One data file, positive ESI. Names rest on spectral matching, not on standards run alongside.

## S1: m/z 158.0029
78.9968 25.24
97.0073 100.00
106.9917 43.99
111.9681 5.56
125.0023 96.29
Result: Not annotated. Observed at 28 s.

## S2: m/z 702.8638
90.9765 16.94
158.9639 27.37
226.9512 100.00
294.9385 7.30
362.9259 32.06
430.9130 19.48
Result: Not annotated. Observed at 34 s.

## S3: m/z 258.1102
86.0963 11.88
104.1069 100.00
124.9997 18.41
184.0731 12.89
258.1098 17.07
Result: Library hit: Glycero-3-phosphocholine; C8H20NO6P; [M+H]+; C[N+](C)(C)CCOP(=O)([O-])OCC(O)CO. Class: Lipids and lipid-like molecules / Glycerophospholipids. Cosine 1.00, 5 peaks. Observed at 37 s.
Peak assignments: 258.1098 C8H21NO6P+ precursor; 184.0731 C5H15NO4P+; 124.9997 C2H6O4P+; 104.1069 C5H14NO+; 86.0963 C5H12N+

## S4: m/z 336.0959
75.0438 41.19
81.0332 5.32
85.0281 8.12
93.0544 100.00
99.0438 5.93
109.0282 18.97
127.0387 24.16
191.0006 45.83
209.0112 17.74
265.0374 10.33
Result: Ion formula C9H22NO10S+; adduct and structure open. Class: Glycerolipids. Observed at 40 s.
Peak assignments: 265.0374 C9H13O7S+; 209.0112 C6H9O6S+; 191.0006 C6H7O5S+; 127.0387 C6H7O3+; 109.0282 C6H5O2+; 99.0438 C5H7O2+; 93.0544 C3H9O3+; 85.0281 C4H5O2+; 81.0332 C5H5O+; 75.0438 C3H7O2+

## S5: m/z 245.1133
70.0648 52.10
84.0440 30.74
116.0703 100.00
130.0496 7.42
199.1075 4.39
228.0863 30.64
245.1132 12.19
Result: Ion formula C10H17N2O5+; adduct and structure open. Class: Carboxylic acids and derivatives. Observed at 43 s.
Peak assignments: 245.1132 C10H17N2O5+ precursor; 228.0863 C10H14NO5+; 199.1075 C9H15N2O3+; 130.0496 C5H8NO3+; 116.0703 C5H10NO2+; 84.0440 C4H6NO+; 70.0648 C4H8N+

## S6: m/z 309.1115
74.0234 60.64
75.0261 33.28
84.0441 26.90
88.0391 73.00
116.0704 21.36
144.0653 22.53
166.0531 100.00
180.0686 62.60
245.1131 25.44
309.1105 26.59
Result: Ion formula C11H21N2O6S+; adduct and structure open. Class: Carboxylic acids and derivatives. Observed at 43 s.
Peak assignments: 309.1105 C11H21N2O6S+ precursor; 245.1131 C10H17N2O5+; 180.0686 C6H14NO3S+; 166.0531 C5H12NO3S+; 144.0653 C6H10NO3+; 116.0704 C5H10NO2+; 88.0391 C3H6NO2+; 84.0441 C4H6NO+; 75.0261 C3H7S+; 74.0234 C2H4NO2+

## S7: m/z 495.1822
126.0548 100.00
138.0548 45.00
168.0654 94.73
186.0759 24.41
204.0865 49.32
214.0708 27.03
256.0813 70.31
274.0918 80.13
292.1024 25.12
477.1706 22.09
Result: Ion formula C19H31N2O13+; adduct and structure open. Class: Organooxygen compounds. Observed at 43 s.
Peak assignments: 477.1706 C19H29N2O12+; 292.1024 C11H18NO8+; 274.0918 C11H16NO7+; 256.0813 C11H14NO6+; 214.0708 C9H12NO5+; 204.0865 C8H14NO5+; 186.0759 C8H12NO4+; 168.0654 C8H10NO3+; 138.0548 C7H8NO2+; 126.0548 C6H8NO2+

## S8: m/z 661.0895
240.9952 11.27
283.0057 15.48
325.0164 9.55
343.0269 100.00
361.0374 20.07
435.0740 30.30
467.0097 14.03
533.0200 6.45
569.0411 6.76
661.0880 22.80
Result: No confident match or formula. Observed at 46 s.

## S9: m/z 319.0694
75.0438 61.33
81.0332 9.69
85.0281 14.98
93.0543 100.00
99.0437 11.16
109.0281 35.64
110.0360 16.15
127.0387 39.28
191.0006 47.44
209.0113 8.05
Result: Likely formula C9H18O10S ([M+H]+, ion C9H19O10S+). Class: Glycerolipids. Observed at 46 s.
Possible structures for C9H18O10S [M+H]+ (probability): O=S(=O)(O)CC1OC(OCC(O)CO)C(O)C(O)C1O, p=0.48; O=S(=O)(O)CC1OC(OC(CO)CO)C(O)C(O)C1O, p=0.12; other, p=0.40
Peak assignments: 209.0113 C6H9O6S+; 191.0006 C6H7O5S+; 127.0387 C6H7O3+; 110.0360 C6H6O2+•; 109.0281 C6H5O2+; 99.0437 C5H7O2+; 93.0543 C3H9O3+; 85.0281 C4H5O2+; 81.0332 C5H5O+; 75.0438 C3H7O2+

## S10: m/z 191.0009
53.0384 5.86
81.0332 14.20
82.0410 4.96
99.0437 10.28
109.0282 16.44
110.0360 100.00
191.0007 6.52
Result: Ion formula C6H7O5S+; adduct and structure open. Observed at 47 s.
Peak assignments: 191.0007 C6H7O5S+ precursor; 110.0360 C6H6O2+•; 109.0282 C6H5O2+; 99.0437 C5H7O2+; 81.0332 C5H5O+; 53.0384 C4H5+

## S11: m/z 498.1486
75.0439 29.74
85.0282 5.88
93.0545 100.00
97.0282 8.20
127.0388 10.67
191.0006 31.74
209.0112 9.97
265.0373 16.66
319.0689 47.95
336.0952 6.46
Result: Likely formula C15H28O15S ([M+NH4]+, ion C15H32NO15S+). Class: Glycerolipids. Observed at 47 s.
Peak assignments: 336.0952 C9H22NO10S+; 319.0689 C9H19O10S+; 265.0373 C9H13O7S+; 209.0112 C6H9O6S+; 191.0006 C6H7O5S+; 127.0388 C6H7O3+; 97.0282 C5H5O2+; 93.0545 C3H9O3+; 85.0282 C4H5O2+; 75.0439 C3H7O2+

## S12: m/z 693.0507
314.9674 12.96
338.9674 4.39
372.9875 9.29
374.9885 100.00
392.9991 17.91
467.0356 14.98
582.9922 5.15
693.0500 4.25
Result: No confident match or formula. Observed at 47 s.

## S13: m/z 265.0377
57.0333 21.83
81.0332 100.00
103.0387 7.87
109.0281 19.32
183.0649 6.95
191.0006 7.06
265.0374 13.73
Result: Tentative composition C9H13O7S+. Possibly an in-source product of S11. Observed at 47 s.
Peak assignments: 265.0374 C9H13O7S+ precursor; 191.0006 C6H7O5S+; 183.0649 C9H11O4+; 109.0281 C6H5O2+; 103.0387 C4H7O3+; 81.0332 C5H5O+; 57.0333 C3H5O+

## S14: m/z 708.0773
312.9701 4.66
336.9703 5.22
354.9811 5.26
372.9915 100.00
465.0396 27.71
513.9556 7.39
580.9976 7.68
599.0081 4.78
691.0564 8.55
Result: Unknown. Observed at 48 s.

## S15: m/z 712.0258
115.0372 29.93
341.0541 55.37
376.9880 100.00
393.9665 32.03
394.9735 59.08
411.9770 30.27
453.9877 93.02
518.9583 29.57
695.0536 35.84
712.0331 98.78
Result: No confident match or formula. Observed at 48 s.

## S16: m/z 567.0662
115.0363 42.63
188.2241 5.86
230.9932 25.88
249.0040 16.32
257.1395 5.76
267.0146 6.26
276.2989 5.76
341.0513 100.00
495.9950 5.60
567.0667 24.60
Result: Unknown. Observed at 50 s.

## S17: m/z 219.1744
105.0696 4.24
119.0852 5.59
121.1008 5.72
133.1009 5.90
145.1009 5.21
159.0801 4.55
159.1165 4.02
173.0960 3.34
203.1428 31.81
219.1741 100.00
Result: Ion formula C15H23O+; adduct and structure open. Class: Benzene and substituted derivatives. Observed at 52 s.
Peak assignments: 219.1741 C15H23O+ precursor; 203.1428 C14H19O+; 159.1165 C12H15+; 145.1009 C11H13+; 133.1009 C10H13+; 121.1008 C9H13+; 119.0852 C9H11+; 105.0696 C8H9+

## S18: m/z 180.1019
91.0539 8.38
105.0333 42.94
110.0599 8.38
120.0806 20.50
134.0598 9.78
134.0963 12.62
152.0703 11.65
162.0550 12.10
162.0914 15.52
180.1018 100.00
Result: Likely formula C10H13NO2 ([M+H]+, ion C10H14NO2+). Observed at 53 s.
Peak assignments: 180.1018 C10H14NO2+ precursor; 162.0914 C10H12NO+; 152.0703 C8H10NO2+; 134.0963 C9H12N+; 134.0598 C8H8NO+; 120.0806 C8H10N+; 110.0599 C6H8NO+; 105.0333 C7H5O+; 91.0539 C7H7+

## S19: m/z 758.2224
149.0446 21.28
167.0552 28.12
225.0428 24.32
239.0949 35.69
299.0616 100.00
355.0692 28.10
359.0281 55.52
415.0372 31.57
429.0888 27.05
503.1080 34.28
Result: No confident match or formula. Observed at 54 s.

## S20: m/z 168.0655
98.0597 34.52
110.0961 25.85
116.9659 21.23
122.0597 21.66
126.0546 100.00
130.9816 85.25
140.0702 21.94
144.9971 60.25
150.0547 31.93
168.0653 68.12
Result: Ion formula C8H10NO3+; adduct and structure open. Possibly formed in the source. Observed at 57 s.
Peak assignments: 168.0653 C8H10NO3+ precursor; 150.0547 C8H8NO2+; 140.0702 C7H10NO2+; 126.0546 C6H8NO2+; 122.0597 C7H8NO+; 98.0597 C5H8NO+

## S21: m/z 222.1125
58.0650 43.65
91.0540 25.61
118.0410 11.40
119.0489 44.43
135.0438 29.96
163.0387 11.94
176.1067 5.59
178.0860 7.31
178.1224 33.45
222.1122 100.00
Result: Ion formula C12H16NO3+; adduct and structure open. Observed at 59 s.
Peak assignments: 222.1122 C12H16NO3+ precursor; 178.1224 C11H16NO+; 178.0860 C10H12NO2+; 176.1067 C11H14NO+; 163.0387 C9H7O3+; 135.0438 C8H7O2+; 119.0489 C8H7O+; 118.0410 C8H6O+•; 91.0540 C7H7+; 58.0650 C3H8N+

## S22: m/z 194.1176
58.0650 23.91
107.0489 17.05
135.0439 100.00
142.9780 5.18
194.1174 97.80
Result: Likely formula C11H16NO2 ([M]+, ion C11H16NO2+). Observed at 63 s.
Possible structures for C11H16NO2 [M]+ (probability): (4-carboxyphenyl)methyl-trimethylazanium, C[N+](C)(C)Cc1ccc(C(=O)O)cc1, p=0.57; (3-carboxyphenyl)methyl-trimethylazanium, C[N+](C)(C)Cc1cccc(C(=O)O)c1, p=0.06; other, p=0.37
Peak assignments: 194.1174 C11H16NO2+ precursor; 135.0439 C8H7O2+; 107.0489 C7H7O+; 58.0650 C3H8N+

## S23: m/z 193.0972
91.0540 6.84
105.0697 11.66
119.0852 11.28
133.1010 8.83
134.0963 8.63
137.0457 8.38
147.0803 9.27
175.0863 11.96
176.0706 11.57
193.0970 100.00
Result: Unknown. Observed at 68 s.

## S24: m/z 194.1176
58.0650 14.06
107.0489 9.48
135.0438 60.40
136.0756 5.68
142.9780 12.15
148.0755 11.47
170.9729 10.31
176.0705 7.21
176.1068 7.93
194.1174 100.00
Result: Ion formula C11H16NO2+; adduct and structure open. Observed at 69 s.
Possible structures for C11H16NO2 [M]+ (probability): (4-carboxyphenyl)methyl-trimethylazanium, C[N+](C)(C)Cc1ccc(C(=O)O)cc1, p=0.42; other, p=0.58
Peak assignments: 194.1174 C11H16NO2+ precursor; 176.1068 C11H14NO+; 148.0755 C9H10NO+; 136.0756 C8H10NO+; 135.0438 C8H7O2+; 107.0489 C7H7O+; 58.0650 C3H8N+

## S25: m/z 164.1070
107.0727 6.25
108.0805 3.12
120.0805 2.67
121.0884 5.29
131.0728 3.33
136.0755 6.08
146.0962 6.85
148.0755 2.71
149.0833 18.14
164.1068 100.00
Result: Ion formula C10H14NO+; adduct and structure open. Observed at 73 s.
Peak assignments: 164.1068 C10H14NO+ precursor; 149.0833 C9H11NO+•; 148.0755 C9H10NO+; 146.0962 C10H12N+; 136.0755 C8H10NO+; 131.0728 C9H9N+•; 121.0884 C8H11N+•; 120.0805 C8H10N+; 108.0805 C7H10N+; 107.0727 C7H9N+•

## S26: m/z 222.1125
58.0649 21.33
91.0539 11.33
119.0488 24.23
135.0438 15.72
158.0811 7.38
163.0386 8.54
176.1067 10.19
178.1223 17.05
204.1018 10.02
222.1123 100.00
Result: Ion formula C12H16NO3+; adduct and structure open. Observed at 73 s.
Peak assignments: 222.1123 C12H16NO3+ precursor; 204.1018 C12H14NO2+; 178.1223 C11H16NO+; 176.1067 C11H14NO+; 163.0386 C9H7O3+; 158.0811 C7H12NO3+; 135.0438 C8H7O2+; 119.0488 C8H7O+; 91.0539 C7H7+; 58.0649 C3H8N+

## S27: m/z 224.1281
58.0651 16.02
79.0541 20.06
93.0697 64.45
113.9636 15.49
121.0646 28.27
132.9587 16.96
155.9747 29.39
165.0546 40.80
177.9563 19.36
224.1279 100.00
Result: Ion formula C12H18NO3+; adduct and structure open. Observed at 76 s.
Peak assignments: 224.1279 C12H18NO3+ precursor; 165.0546 C9H9O3+; 121.0646 C8H9O+; 93.0697 C7H9+; 79.0541 C6H7+; 58.0651 C3H8N+

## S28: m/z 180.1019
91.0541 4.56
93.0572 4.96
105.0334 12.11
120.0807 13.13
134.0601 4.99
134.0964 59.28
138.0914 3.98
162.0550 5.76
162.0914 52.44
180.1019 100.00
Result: Likely formula C10H13NO2 ([M+H]+, ion C10H14NO2+). Observed at 76 s.
Possible structures for C10H13NO2 [M+H]+ (probability): fusaric acid, CCCCc1ccc(C(=O)O)nc1, p=0.06; 3-(5-ethyl-2-pyridinyl)propanoic acid, CCc1ccc(CCC(=O)O)nc1, p=0.04; other, p=0.90
Peak assignments: 180.1019 C10H14NO2+ precursor; 162.0914 C10H12NO+; 138.0914 C8H12NO+; 134.0964 C9H12N+; 134.0601 C8H8NO+; 120.0807 C8H10N+; 105.0334 C7H5O+; 91.0541 C7H7+

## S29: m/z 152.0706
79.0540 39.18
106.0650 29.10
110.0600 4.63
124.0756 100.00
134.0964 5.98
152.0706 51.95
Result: Ion formula C8H10NO2+; adduct and structure open. Observed at 78 s.
Peak assignments: 152.0706 C8H10NO2+ precursor; 124.0756 C7H10NO+; 110.0600 C6H8NO+; 106.0650 C7H8N+; 79.0540 C6H7+

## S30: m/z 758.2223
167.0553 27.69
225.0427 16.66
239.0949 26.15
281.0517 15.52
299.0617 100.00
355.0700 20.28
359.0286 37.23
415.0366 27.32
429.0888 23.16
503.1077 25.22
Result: Unknown. Observed at 79 s.

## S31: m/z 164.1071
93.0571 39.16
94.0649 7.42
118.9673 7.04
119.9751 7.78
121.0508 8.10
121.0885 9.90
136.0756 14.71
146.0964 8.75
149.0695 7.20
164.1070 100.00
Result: Ion formula C10H14NO+; adduct and structure open. Observed at 79 s.
Peak assignments: 164.1070 C10H14NO+ precursor; 146.0964 C10H12N+; 136.0756 C8H10NO+; 121.0885 C8H11N+•; 94.0649 C6H8N+; 93.0571 C6H7N+•

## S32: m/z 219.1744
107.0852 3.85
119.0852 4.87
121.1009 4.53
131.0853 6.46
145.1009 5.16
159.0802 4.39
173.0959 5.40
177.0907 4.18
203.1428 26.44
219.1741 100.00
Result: Ion formula C15H23O+; adduct and structure open. Observed at 80 s.
Peak assignments: 219.1741 C15H23O+ precursor; 203.1428 C14H19O+; 145.1009 C11H13+; 131.0853 C10H11+; 121.1009 C9H13+; 119.0852 C9H11+; 107.0852 C8H11+

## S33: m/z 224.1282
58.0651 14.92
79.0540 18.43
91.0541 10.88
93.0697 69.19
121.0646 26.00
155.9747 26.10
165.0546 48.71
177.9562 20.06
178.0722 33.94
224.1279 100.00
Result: Ion formula C12H18NO3+; adduct and structure open. Observed at 82 s.
Peak assignments: 224.1279 C12H18NO3+ precursor; 165.0546 C9H9O3+; 121.0646 C8H9O+; 93.0697 C7H9+; 91.0541 C7H7+; 79.0540 C6H7+; 58.0651 C3H8N+

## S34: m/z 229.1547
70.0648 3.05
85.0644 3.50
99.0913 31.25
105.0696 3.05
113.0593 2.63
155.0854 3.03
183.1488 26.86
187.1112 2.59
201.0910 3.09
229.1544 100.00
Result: Likely formula C11H20N2O3 ([M+H]+, ion C11H21N2O3+). Observed at 84 s.
Peak assignments: 229.1544 C11H21N2O3+ precursor; 183.1488 C10H19N2O+; 113.0593 C6H9O2+; 105.0696 C8H9+; 99.0913 C5H11N2+; 85.0644 C5H9O+; 70.0648 C4H8N+

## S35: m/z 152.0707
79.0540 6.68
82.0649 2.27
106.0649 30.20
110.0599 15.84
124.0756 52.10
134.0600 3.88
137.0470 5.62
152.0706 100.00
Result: Ion formula C8H10NO2+; adduct and structure open. Observed at 84 s.
Peak assignments: 152.0706 C8H10NO2+ precursor; 137.0470 C7H7NO2+•; 134.0600 C8H8NO+; 124.0756 C7H10NO+; 110.0599 C6H8NO+; 106.0649 C7H8N+; 82.0649 C5H8N+; 79.0540 C6H7+

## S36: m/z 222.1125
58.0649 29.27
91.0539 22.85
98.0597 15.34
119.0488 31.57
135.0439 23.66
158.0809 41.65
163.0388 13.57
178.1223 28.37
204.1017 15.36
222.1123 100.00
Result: Ion formula C12H16NO3+; adduct and structure open. Observed at 85 s.
Peak assignments: 222.1123 C12H16NO3+ precursor; 204.1017 C12H14NO2+; 178.1223 C11H16NO+; 163.0388 C9H7O3+; 158.0809 C7H12NO3+; 135.0439 C8H7O2+; 119.0488 C8H7O+; 98.0597 C5H8NO+; 91.0539 C7H7+; 58.0649 C3H8N+

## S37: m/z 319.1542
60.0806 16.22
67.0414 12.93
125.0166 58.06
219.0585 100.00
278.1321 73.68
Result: Unassigned. Observed at 86 s.

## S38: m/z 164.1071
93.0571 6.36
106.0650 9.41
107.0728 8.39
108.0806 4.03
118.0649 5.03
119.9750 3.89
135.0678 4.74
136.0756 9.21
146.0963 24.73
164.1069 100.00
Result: Ion formula C10H14NO+; adduct and structure open. Observed at 87 s.
Peak assignments: 164.1069 C10H14NO+ precursor; 146.0963 C10H12N+; 136.0756 C8H10NO+; 135.0678 C8H9NO+•; 118.0649 C8H8N+; 108.0806 C7H10N+; 107.0728 C7H9N+•; 106.0650 C7H8N+; 93.0571 C6H7N+•

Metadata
Acquired on: Orbitrap Fusion Lumos
Method: positive mode, MS2, Orbitrap Fusion Lumos
Material: algal extract
Dataset: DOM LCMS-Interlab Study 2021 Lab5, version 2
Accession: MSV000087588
